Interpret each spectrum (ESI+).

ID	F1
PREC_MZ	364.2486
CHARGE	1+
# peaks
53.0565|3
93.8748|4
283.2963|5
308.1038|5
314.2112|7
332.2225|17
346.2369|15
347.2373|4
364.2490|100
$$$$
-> C21H34NO4+; most likely C21H33NO4 as [M+H]+. No structure assigned. Likely class: Prenol lipids. Observed at 4.1 min.
Chance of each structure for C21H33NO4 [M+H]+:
CCN1CC2CCC(OC)C34C2CC(C13)C1(O)CC(O)C2CC4C1C2O (in silico): 0.06
COC1CC2(O)C3CC4C5(C)CCC(O)C4(C4CC1C(O)C42)C3N(C)C5 (in silico): 0.05
none of these: 0.89
Peaks:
314.2112 C20H28NO2+ (CH6O2 lost)
332.2225 C20H30NO3+ (CH4O lost)
346.2369 C21H32NO3+ (H2O lost)
364.2490 C21H34NO4+ precursor

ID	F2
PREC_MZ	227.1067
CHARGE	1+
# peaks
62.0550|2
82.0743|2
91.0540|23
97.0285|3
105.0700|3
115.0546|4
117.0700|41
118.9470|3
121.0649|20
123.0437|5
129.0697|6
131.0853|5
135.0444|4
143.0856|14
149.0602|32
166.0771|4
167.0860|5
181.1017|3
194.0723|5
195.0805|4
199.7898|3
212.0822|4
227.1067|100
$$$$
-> The ion is C15H15O2+. Observed at 4.4 min.
Peaks:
91.0540 C7H7+
97.0285 C5H5O2+
105.0700 C8H9+
115.0546 C9H7+
117.0700 C9H9+
121.0649 C8H9O+
123.0437 C7H7O2+
129.0697 C10H9+ (C5H6O2 lost)
131.0853 C10H11+ (C5H4O2 lost)
135.0444 C8H7O2+ (C7H8 lost)
143.0856 C11H11+ (C4H4O2 lost)
149.0602 C9H9O2+ (C6H6 lost)
166.0771 C13H10+•
167.0860 C13H11+ (C2H4O2 lost)
181.1017 C14H13+ (CH2O2 lost)
194.0723 C14H10O+•
195.0805 C14H11O+ (CH4O lost)
227.1067 C15H15O2+ precursor

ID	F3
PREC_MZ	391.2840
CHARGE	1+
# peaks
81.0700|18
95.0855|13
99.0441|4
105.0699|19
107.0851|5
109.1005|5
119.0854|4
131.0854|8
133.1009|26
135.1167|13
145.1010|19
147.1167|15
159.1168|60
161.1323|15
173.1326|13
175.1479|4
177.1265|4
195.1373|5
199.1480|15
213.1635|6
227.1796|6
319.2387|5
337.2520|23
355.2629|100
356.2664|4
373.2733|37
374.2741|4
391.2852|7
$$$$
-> The ion is C24H39O4+. Likely class: Steroids and steroid derivatives. Observed at 4.7 min.
Peaks:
81.0700 C6H9+
95.0855 C7H11+
99.0441 C5H7O2+
105.0699 C8H9+
107.0851 C8H11+
109.1005 C8H13+
131.0854 C10H11+
133.1009 C10H13+
135.1167 C10H15+
145.1010 C11H13+
147.1167 C11H15+
159.1168 C12H15+
161.1323 C12H17+
173.1326 C13H17+
175.1479 C13H19+
195.1373 C12H19O2+
199.1480 C15H19+
213.1635 C16H21+
227.1796 C17H23+
337.2520 C24H33O+ (3 H2O lost)
355.2629 C24H35O2+ (2 H2O lost)
373.2733 C24H37O3+ (H2O lost)
391.2852 C24H39O4+ precursor

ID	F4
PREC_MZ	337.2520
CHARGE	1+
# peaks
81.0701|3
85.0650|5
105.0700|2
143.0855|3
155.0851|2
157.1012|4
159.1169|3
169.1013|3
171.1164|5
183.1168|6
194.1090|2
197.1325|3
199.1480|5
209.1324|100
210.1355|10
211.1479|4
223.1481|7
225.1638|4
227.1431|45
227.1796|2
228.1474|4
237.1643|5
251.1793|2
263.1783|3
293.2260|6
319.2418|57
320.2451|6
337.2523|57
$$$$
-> Ion formula probably C24H33O+. Observed at 5.0 min.
Peaks:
85.0650 C5H9O+
157.1012 C12H13+
171.1164 C13H15+
183.1168 C14H15+
199.1480 C15H19+
209.1324 C16H17+
211.1479 C16H19+
223.1481 C17H19+
227.1431 C16H19O+
237.1643 C18H21+
293.2260 C22H29+ (C2H4O lost)
319.2418 C24H31+ (H2O lost)
337.2523 C24H33O+ precursor

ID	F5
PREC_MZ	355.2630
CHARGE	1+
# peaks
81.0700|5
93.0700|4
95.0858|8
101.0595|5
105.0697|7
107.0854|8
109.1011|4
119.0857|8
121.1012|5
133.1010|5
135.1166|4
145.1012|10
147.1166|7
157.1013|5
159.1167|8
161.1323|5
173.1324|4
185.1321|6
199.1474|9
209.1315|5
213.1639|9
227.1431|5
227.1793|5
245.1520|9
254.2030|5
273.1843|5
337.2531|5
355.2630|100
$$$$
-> The ion is C24H35O2+. Likely class: Steroids and steroid derivatives. Observed at 5.0 min.
Chance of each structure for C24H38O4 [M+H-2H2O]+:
Apocholic acid, CC(CCC(=O)O)C1CCC2=C3CCC4CC(O)CCC4(C)C3CC(O)C21C: 0.33
CC(CCC(=O)O)C1CCC2C3C(O)CC4CCC=CC4(C)C3CC(O)C12C: 0.11
none of these: 0.56
Peaks:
81.0700 C6H9+
93.0700 C7H9+
95.0858 C7H11+
101.0595 C5H9O2+
105.0697 C8H9+
107.0854 C8H11+
109.1011 C8H13+
119.0857 C9H11+
121.1012 C9H13+
133.1010 C10H13+
135.1166 C10H15+
145.1012 C11H13+
147.1166 C11H15+
157.1013 C12H13+
159.1167 C12H15+
161.1323 C12H17+
173.1324 C13H17+
185.1321 C14H17+
199.1474 C15H19+
209.1315 C16H17+
213.1639 C16H21+
227.1431 C16H19O+
227.1793 C17H23+
254.2030 C19H26+•
273.1843 C18H25O2+ (C6H10 lost)
337.2531 C24H33O+ (H2O lost)
355.2630 C24H35O2+ precursor

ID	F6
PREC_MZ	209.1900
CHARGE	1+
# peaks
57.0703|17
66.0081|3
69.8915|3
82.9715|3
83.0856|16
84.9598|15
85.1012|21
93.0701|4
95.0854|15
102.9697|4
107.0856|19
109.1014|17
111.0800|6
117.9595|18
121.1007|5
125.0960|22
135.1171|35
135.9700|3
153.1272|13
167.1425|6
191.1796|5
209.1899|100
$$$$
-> The ion is C14H25O+. Observed at 5.3 min.
Peaks:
57.0703 C4H9+
83.0856 C6H11+
85.1012 C6H13+
93.0701 C7H9+
95.0854 C7H11+
107.0856 C8H11+
109.1014 C8H13+
111.0800 C7H11O+ (C7H14 lost)
121.1007 C9H13+ (C5H12O lost)
125.0960 C8H13O+ (C6H12 lost)
135.1171 C10H15+ (C4H10O lost)
153.1272 C10H17O+ (C4H8 lost)
167.1425 C11H19O+ (C3H6 lost)
191.1796 C14H23+ (H2O lost)
209.1899 C14H25O+ precursor

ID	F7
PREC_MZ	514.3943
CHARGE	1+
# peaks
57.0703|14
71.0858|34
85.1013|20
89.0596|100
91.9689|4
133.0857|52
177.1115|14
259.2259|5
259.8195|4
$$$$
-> C25H56NO9+; most likely C25H52O9 as [M+NH4]+. No structure assigned. Likely class: Organooxygen compounds. Observed at 5.9 min.
Chance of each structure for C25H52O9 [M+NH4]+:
CCCCCCCCCOCCOCCOCCOCCOCCOCCOCCOCCO: 0.46
CC(C)CCCCCCOCCOCCOCCOCCOCCOCCOCCOCCO (in silico): 0.03
none of these: 0.51
Peaks:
57.0703 C4H9+
71.0858 C5H11+
85.1013 C6H13+
89.0596 C4H9O2+
133.0857 C6H13O3+
177.1115 C8H17O4+
259.2259 C15H31O3+

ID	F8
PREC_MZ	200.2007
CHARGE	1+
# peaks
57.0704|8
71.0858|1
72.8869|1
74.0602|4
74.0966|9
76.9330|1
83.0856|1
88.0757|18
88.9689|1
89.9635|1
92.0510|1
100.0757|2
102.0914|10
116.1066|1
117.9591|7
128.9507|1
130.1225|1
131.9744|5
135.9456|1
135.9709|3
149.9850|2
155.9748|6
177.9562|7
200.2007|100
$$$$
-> C12H26NO+; most likely C12H25NO as [M+H]+. No structure assigned. Likely class: Fatty Acyls. Observed at 6.0 min.
Chance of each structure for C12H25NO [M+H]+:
N,N-diethyloctanamide, CCCCCCCC(=O)N(CC)CC: 0.09
Dodecanamide, CCCCCCCCCCCC(N)=O: 0.07
none of these: 0.84
Peaks:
57.0704 C4H9+
71.0858 C5H11+
74.0602 C3H8NO+
74.0966 C4H12N+
83.0856 C6H11+
88.0757 C4H10NO+
100.0757 C5H10NO+
102.0914 C5H12NO+ (C7H14 lost)
116.1066 C6H14NO+ (C6H12 lost)
130.1225 C7H16NO+ (C5H10 lost)
200.2007 C12H26NO+ precursor

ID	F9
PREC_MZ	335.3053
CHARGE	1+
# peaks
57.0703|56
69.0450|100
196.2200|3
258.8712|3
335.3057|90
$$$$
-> The ion is C21H39N2O+. Observed at 6.2 min.
Chance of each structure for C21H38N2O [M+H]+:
1-imidazol-1-yloctadecan-1-one, CCCCCCCCCCCCCCCCCC(=O)n1ccnc1: 0.05
1-(3-cyclohexyl-3-nonoxypropyl)imidazole, CCCCCCCCCOC(CCn1ccnc1)C1CCCCC1: 0.04
1-(1H-imidazol-2-yl)octadecan-1-one, CCCCCCCCCCCCCCCCCC(=O)c1ncc[nH]1: 0.03
none of these: 0.88
Peaks:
57.0703 C4H9+
69.0450 C3H5N2+
335.3057 C21H39N2O+ precursor

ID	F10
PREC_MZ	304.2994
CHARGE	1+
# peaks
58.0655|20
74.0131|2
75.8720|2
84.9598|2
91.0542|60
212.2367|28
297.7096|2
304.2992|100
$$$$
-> The ion is C21H38N+. Likely class: Benzene and substituted derivatives. Observed at 6.3 min.
Peaks:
58.0655 C3H8N+
91.0542 C7H7+
212.2367 C14H30N+ (C7H8 lost)
304.2992 C21H38N+ precursor

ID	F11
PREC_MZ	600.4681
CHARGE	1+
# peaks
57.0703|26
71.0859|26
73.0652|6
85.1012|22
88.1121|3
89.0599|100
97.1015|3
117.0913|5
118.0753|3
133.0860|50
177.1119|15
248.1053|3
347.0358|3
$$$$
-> [M+NH4]+ of Polidocanol (C30H62O10); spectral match. CCCCCCCCCCCCOCCOCCOCCOCCOCCOCCOCCOCCOCCO The spectrum does not place double bonds or branches. Observed at 7.1 min.
Peaks:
57.0703 C4H9+
71.0859 C5H11+
73.0652 C4H9O+
85.1012 C6H13+
89.0599 C4H9O2+
117.0913 C6H13O2+
133.0860 C6H13O3+
177.1119 C8H17O4+

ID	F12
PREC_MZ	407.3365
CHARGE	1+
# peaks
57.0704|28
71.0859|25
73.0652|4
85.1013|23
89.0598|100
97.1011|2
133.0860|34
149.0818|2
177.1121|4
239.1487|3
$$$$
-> [M+H]+ of Laureth-5 (C22H46O6); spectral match. C(COCCOCCO)OCCOCCOCCCCCCCCCCCC The spectrum does not place double bonds or branches. Observed at 7.1 min.
Peaks:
57.0704 C4H9+
71.0859 C5H11+
73.0652 C4H9O+
85.1013 C6H13+
97.1011 C7H13+
239.1487 C10H23O6+

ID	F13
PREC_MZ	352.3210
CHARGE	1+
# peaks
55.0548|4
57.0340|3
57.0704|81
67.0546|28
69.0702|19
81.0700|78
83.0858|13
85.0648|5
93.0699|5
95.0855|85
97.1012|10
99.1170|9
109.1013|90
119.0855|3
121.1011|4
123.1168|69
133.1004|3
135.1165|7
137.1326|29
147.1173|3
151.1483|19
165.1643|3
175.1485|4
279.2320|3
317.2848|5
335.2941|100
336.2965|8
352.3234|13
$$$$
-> The ion is C22H42NO2+. Likely class: Fatty Acyls. Observed at 7.3 min.
Peaks:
55.0548 C4H7+
57.0704 C4H9+
67.0546 C5H7+
69.0702 C5H9+
81.0700 C6H9+
83.0858 C6H11+
85.0648 C5H9O+
93.0699 C7H9+
95.0855 C7H11+
97.1012 C7H13+
99.1170 C7H15+
109.1013 C8H13+
123.1168 C9H15+
135.1165 C10H15+
137.1326 C10H17+
151.1483 C11H19+
317.2848 C22H37O+ (H2O + NH3 lost)
335.2941 C22H39O2+ (NH3 lost)
352.3234 C22H42NO2+ precursor

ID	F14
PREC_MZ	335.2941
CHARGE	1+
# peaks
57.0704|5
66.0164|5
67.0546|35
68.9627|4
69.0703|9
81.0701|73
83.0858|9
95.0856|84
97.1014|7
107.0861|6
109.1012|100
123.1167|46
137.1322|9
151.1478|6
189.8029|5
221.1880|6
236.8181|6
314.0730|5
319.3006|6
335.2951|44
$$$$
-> The ion is C22H39O2+. Likely class: Fatty Acyls. Observed at 7.3 min.
Peaks:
57.0704 C4H9+
67.0546 C5H7+
69.0703 C5H9+
81.0701 C6H9+
83.0858 C6H11+
95.0856 C7H11+
97.1014 C7H13+
107.0861 C8H11+
109.1012 C8H13+
123.1167 C9H15+
137.1322 C10H17+
151.1478 C11H19+
335.2951 C22H39O2+ precursor

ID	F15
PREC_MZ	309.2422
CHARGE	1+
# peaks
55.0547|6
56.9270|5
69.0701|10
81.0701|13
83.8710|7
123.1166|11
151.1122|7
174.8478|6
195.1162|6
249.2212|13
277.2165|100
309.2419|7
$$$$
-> The ion is C19H33O3+. Likely class: Fatty Acyls. Observed at 7.6 min.
Peaks:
55.0547 C4H7+
69.0701 C5H9+
81.0701 C6H9+
123.1166 C9H15+
151.1122 C10H15O+
249.2212 C17H29O+ (C2H4O2 lost)
277.2165 C18H29O2+ (CH4O lost)
309.2419 C19H33O3+ precursor

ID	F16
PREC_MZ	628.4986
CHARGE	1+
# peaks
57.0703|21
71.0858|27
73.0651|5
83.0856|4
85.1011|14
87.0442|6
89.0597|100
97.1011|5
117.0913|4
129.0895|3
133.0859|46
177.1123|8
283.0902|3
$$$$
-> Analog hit: Polidocanol | CCCCCCCCCCCCOCCOCCOCCOCCOCCOCCOCCOCCOCCO | [M+NH4]+ | delta +28.0313 | +C2H4. That gives C32H66O10 ([M+NH4]+). Suggests C2H4 more (chain two carbons longer, or two methyls). The link is tentative. Observed at 7.8 min.
Peaks:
57.0703 C4H9+
71.0858 C5H11+
73.0651 C4H9O+
83.0856 C6H11+
85.1011 C6H13+
87.0442 C4H7O2+
89.0597 C4H9O2+
97.1011 C7H13+
117.0913 C6H13O2+
133.0859 C6H13O3+
177.1123 C8H17O4+

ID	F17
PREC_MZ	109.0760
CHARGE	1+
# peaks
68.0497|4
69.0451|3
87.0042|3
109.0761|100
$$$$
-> The ion is C6H9N2+. Observed at 11.7 min.
Peaks:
68.0497 C4H6N+ (C2H3N lost)
69.0451 C3H5N2+ (C3H4 lost)
109.0761 C6H9N2+ precursor

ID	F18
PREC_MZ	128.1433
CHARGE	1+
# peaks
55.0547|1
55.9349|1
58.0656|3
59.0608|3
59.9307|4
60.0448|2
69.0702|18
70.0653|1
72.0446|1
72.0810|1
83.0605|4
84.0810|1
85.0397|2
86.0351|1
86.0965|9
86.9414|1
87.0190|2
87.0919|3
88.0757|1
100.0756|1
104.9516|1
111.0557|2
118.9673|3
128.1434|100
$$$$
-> C8H18N+; most likely C8H17N as [M+H]+. No structure assigned. Observed at 11.8 min.
Peaks:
55.0547 C4H7+ (C4H11N lost)
58.0656 C3H8N+ (C5H10 lost)
69.0702 C5H9+ (C3H9N lost)
70.0653 C4H8N+ (C4H10 lost)
86.0965 C5H12N+ (C3H6 lost)
128.1434 C8H18N+ precursor

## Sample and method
Source: Rattus norvegicus
MS platform: Q Exactive
Preparation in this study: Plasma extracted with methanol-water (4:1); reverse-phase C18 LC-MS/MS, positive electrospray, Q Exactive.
Extract: methanol-water (4:1)
Method: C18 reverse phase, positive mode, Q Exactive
Treatment: prebiotic diet
Latitude and longitude as deposited: 40.10 N, 102.50 W
Strain: Sprague-Dawley
Material: blood plasma
Time: day 60
Light cycle: circadian disruption
Data set: ONR Primary - Rat - plasma
